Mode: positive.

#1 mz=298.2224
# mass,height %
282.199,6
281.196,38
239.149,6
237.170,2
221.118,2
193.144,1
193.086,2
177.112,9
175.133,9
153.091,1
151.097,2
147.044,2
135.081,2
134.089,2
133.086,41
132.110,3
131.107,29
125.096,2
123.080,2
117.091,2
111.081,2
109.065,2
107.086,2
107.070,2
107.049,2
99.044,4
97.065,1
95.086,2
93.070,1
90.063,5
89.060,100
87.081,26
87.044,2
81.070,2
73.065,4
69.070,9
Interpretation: Ion C13H32NO6+, likely [M+NH4]+ of C13H28O6; structure open. Confidence 1.00. RT = 134 s.
Peak formulas, by exact mass: m/z 281.196 C13H29O6+ loss of NH3 | m/z 239.149 C10H23O6+ loss of C3H9N | m/z 133.086 C6H13O3+ | m/z 131.107 C7H15O2+ | m/z 89.060 C4H9O2+ | m/z 87.081 C5H11O+ | m/z 69.070 C5H9+

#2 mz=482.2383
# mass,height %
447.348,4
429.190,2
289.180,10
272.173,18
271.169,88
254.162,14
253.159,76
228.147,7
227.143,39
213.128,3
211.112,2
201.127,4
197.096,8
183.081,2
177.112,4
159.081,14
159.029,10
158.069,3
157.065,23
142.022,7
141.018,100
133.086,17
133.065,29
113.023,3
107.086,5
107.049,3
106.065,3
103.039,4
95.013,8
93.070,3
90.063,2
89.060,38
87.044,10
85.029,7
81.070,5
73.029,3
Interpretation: [M+NH4]+ of C24H32O9: 16-Glucuronide-estriol, CC12CCC3c4ccc(O)cc4CCC3C1CC(OC1OC(C(=O)O)C(O)C(O)C1O)C2O, or an isomer much like it. Confidence 0.94. RT = 141 s.
Peak formulas, by exact mass: m/z 289.180 C18H25O3+ | m/z 271.169 C18H23O2+ | m/z 253.159 C18H21O+ | m/z 227.143 C16H19O+ | m/z 197.096 C14H13O+ | m/z 159.081 C11H11O+ | m/z 159.029 C6H7O5+ | m/z 157.065 C11H9O+ | m/z 141.018 C6H5O4+ | m/z 133.086 C6H13O3+ | m/z 133.065 C9H9O+ | m/z 107.086 C8H11+ | m/z 95.013 C5H3O2+ | m/z 89.060 C4H9O2+ | m/z 87.044 C4H7O2+ | m/z 85.029 C4H5O2+ | m/z 81.070 C6H9+
Ranked candidates for C24H32O9 [M+NH4]+: 28% 16-Glucuronide-estriol, CC12CCC3c4ccc(O)cc4CCC3C1CC(OC1OC(C(=O)O)C(O)C(O)C1O)C2O | 22% 16alpha,17alpha-estriol 17-O-(beta-glucuronate), CC12CCC3c4ccc(O)cc4CCC3C1CC(O)C2OC1OC(C(=O)O)C(O)C(O)C1O | 17% estriol 3-glucuronide, CC12CCC3c4ccc(OC5OC(C(=O)O)C(O)C(O)C5O)cc4CCC3C1CC(O)C2O | 5% CC12CCC3c4ccc(O)cc4CCC3C1CCC2(O)OC1OC(C(=O)O)C(O)C(O)C1O | 28% something else

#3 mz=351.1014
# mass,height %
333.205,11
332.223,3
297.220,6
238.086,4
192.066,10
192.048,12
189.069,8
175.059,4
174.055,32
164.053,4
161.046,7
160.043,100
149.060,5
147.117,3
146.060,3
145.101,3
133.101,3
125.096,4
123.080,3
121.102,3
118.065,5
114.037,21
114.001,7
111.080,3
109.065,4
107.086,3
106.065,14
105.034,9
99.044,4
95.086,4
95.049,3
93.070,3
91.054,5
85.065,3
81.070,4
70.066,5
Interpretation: Ion C16H19N2O5S+, likely [M+H]+ of C16H18N2O5S; structure open. Confidence 0.97. RT = 147 s.
Peak formulas, by exact mass: m/z 192.066 C10H10NO3+ | m/z 192.048 C10H10NOS+ | m/z 174.055 C10H8NO2+ | m/z 164.053 C9H10NS+ | m/z 160.043 C6H10NO2S+ | m/z 149.060 C9H9O2+ | m/z 118.065 C8H8N+ | m/z 114.037 C5H8NS+ | m/z 114.001 C4H4NOS+ | m/z 109.065 C7H9O+ | m/z 106.065 C7H8N+ | m/z 105.034 C7H5O+ | m/z 99.044 C5H7O2+ | m/z 91.054 C7H7+ | m/z 70.066 C4H8N+
Ranked candidates for C16H18N2O5S [M+H]+: 45% CC1(C)SC2C(NC(=O)C(O)c3ccccc3)C(=O)N2C1C(=O)O | 5% CC1CSC2C(NC(=O)C(O)c3ccccc3)C(=O)N2C1C(=O)O | 50% something else

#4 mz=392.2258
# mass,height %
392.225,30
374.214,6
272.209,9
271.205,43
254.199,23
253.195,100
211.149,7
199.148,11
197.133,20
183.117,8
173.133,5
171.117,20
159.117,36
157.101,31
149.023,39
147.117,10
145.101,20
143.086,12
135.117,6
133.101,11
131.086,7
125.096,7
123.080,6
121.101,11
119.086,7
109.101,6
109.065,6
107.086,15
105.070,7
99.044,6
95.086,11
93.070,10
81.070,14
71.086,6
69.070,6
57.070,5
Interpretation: Ion formula probably C22H34NO3S+. Confidence 0.81. RT = 153 s.
Peak formulas, by exact mass: m/z 392.225 precursor | m/z 374.214 C22H32NO2S+ loss of H2O | m/z 271.205 C19H27O+ | m/z 253.195 C19H25+ | m/z 211.149 C16H19+ | m/z 199.148 C15H19+ | m/z 197.133 C15H17+ | m/z 183.117 C14H15+ | m/z 173.133 C13H17+ | m/z 171.117 C13H15+ | m/z 159.117 C12H15+ | m/z 157.101 C12H13+ | m/z 149.023 C8H5O3+ | m/z 147.117 C11H15+ | m/z 145.101 C11H13+ | m/z 143.086 C11H11+ | m/z 135.117 C10H15+ | m/z 133.101 C10H13+ | m/z 131.086 C10H11+ | m/z 125.096 C8H13O+ | m/z 123.080 C8H11O+ | m/z 121.101 C9H13+ | m/z 119.086 C9H11+ | m/z 109.101 C8H13+ | m/z 109.065 C7H9O+ | m/z 107.086 C8H11+ | m/z 105.070 C8H9+ | m/z 99.044 C5H7O2+ | m/z 95.086 C7H11+ | m/z 93.070 C7H9+ | m/z 81.070 C6H9+ | m/z 71.086 C5H11+ | m/z 69.070 C5H9+ | m/z 57.070 C4H9+

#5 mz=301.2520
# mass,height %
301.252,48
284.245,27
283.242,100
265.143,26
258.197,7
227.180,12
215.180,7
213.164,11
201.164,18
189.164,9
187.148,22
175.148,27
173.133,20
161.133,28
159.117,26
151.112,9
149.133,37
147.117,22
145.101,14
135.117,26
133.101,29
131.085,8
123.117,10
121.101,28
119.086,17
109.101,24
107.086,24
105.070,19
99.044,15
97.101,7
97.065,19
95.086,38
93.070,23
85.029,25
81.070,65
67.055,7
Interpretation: Composition C21H33O+; not identified further. Confidence 1.00. RT = 156 s.
Peak formulas, by exact mass: m/z 301.252 precursor | m/z 283.242 C21H31+ loss of H2O | m/z 227.180 C17H23+ loss of C4H10O | m/z 215.180 C16H23+ loss of C5H10O | m/z 213.164 C16H21+ loss of C5H12O | m/z 201.164 C15H21+ | m/z 189.164 C14H21+ | m/z 187.148 C14H19+ | m/z 175.148 C13H19+ | m/z 173.133 C13H17+ | m/z 161.133 C12H17+ | m/z 159.117 C12H15+ | m/z 151.112 C10H15O+ | m/z 149.133 C11H17+ | m/z 147.117 C11H15+ | m/z 145.101 C11H13+ | m/z 135.117 C10H15+ | m/z 133.101 C10H13+ | m/z 131.085 C10H11+ | m/z 123.117 C9H15+ | m/z 121.101 C9H13+ | m/z 119.086 C9H11+ | m/z 109.101 C8H13+ | m/z 107.086 C8H11+ | m/z 105.070 C8H9+ | m/z 97.101 C7H13+ | m/z 97.065 C6H9O+ | m/z 95.086 C7H11+ | m/z 93.070 C7H9+ | m/z 81.070 C6H9+ | m/z 67.055 C5H7+

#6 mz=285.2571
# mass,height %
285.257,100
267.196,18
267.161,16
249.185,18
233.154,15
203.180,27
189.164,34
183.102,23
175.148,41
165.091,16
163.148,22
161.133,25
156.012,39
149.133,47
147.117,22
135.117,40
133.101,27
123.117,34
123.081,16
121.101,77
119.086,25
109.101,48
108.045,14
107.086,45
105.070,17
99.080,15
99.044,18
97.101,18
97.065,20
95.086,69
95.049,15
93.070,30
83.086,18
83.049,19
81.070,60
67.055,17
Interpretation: Composition C21H33+; not identified further. Confidence 1.00. RT = 163 s.
Peak formulas, by exact mass: m/z 285.257 precursor | m/z 203.180 C15H23+ loss of C6H10 | m/z 189.164 C14H21+ loss of C7H12 | m/z 175.148 C13H19+ | m/z 163.148 C12H19+ | m/z 161.133 C12H17+ | m/z 149.133 C11H17+ | m/z 147.117 C11H15+ | m/z 135.117 C10H15+ | m/z 133.101 C10H13+ | m/z 123.117 C9H15+ | m/z 121.101 C9H13+ | m/z 119.086 C9H11+ | m/z 109.101 C8H13+ | m/z 107.086 C8H11+ | m/z 105.070 C8H9+ | m/z 97.101 C7H13+ | m/z 95.086 C7H11+ | m/z 93.070 C7H9+ | m/z 83.086 C6H11+ | m/z 81.070 C6H9+ | m/z 67.055 C5H7+
Ranked candidates: 30% pregnanediol, CC(O)C1CCC2C3CCC4CC(O)CCC4(C)C3CCC12C as [M+H-2H2O]+ | 6% C=C1CCC(=CC=C2CCCC3(C)C(C)CCC23)CC1C as [M+H]+ | 3% bolasterone m, CC1CC2CC(O)CCC2(C)C2CCC3(C)C(CCC3(C)O)C12 as [M+H-2H2O]+ | 61% something else

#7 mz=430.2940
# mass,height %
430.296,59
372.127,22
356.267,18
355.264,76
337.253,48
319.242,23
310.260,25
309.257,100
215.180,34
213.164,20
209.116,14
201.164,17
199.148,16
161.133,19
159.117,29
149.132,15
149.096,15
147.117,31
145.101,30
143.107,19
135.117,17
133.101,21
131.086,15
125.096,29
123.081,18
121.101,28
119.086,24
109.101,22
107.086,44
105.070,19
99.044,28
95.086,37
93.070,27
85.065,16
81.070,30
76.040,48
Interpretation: Ion formula probably C26H40NO4+. Another ion of the same compound would help confirm this. Confidence 0.69. RT = 168 s.
Peak formulas, by exact mass: m/z 430.296 precursor | m/z 355.264 C24H35O2+ loss of C2H5NO2 | m/z 337.253 C24H33O+ loss of C2H7NO3 | m/z 319.242 C24H31+ | m/z 309.257 C23H33+ | m/z 215.180 C16H23+ | m/z 213.164 C16H21+ | m/z 209.116 C12H17O3+ | m/z 201.164 C15H21+ | m/z 199.148 C15H19+ | m/z 161.133 C12H17+ | m/z 159.117 C12H15+ | m/z 149.132 C11H17+ | m/z 149.096 C10H13O+ | m/z 147.117 C11H15+ | m/z 145.101 C11H13+ | m/z 143.107 C8H15O2+ | m/z 135.117 C10H15+ | m/z 133.101 C10H13+ | m/z 131.086 C10H11+ | m/z 125.096 C8H13O+ | m/z 123.081 C8H11O+ | m/z 121.101 C9H13+ | m/z 119.086 C9H11+ | m/z 109.101 C8H13+ | m/z 107.086 C8H11+ | m/z 105.070 C8H9+ | m/z 99.044 C5H7O2+ | m/z 95.086 C7H11+ | m/z 93.070 C7H9+ | m/z 85.065 C5H9O+ | m/z 81.070 C6H9+ | m/z 76.040 C2H6NO2+

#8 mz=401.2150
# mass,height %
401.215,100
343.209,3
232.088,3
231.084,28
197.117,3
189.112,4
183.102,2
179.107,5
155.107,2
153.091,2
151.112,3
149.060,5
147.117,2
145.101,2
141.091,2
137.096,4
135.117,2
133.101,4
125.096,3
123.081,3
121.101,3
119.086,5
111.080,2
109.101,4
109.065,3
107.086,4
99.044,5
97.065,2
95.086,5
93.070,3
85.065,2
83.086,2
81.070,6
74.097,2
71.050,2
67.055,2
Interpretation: Ion C18H34NaO8+, likely [M+Na]+ of C18H34O8; structure open. Confidence 0.90. RT = 191 s.
Peak formulas, by exact mass: m/z 401.215 precursor | m/z 343.209 C16H32NaO6+ loss of C2H2O2 | m/z 231.084 C8H16NaO6+ | m/z 197.117 C11H17O3+ | m/z 189.112 C9H17O4+ | m/z 183.102 C10H15O3+ | m/z 179.107 C11H15O2+ | m/z 155.107 C9H15O2+ | m/z 153.091 C9H13O2+ | m/z 151.112 C10H15O+ | m/z 149.060 C9H9O2+ | m/z 147.117 C11H15+ | m/z 145.101 C11H13+ | m/z 141.091 C8H13O2+ | m/z 137.096 C9H13O+ | m/z 135.117 C10H15+ | m/z 133.101 C10H13+ | m/z 125.096 C8H13O+ | m/z 123.081 C8H11O+ | m/z 121.101 C9H13+ | m/z 119.086 C9H11+ | m/z 111.080 C7H11O+ | m/z 109.101 C8H13+ | m/z 109.065 C7H9O+ | m/z 107.086 C8H11+ | m/z 99.044 C5H7O2+ | m/z 97.065 C6H9O+ | m/z 95.086 C7H11+ | m/z 93.070 C7H9+ | m/z 85.065 C5H9O+ | m/z 83.086 C6H11+ | m/z 81.070 C6H9+ | m/z 71.050 C4H7O+ | m/z 67.055 C5H7+

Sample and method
Source: Homo sapiens
Mass spectrometer: Q Exactive
Extract: ethanol-water (9:1)
Material: feces
Method: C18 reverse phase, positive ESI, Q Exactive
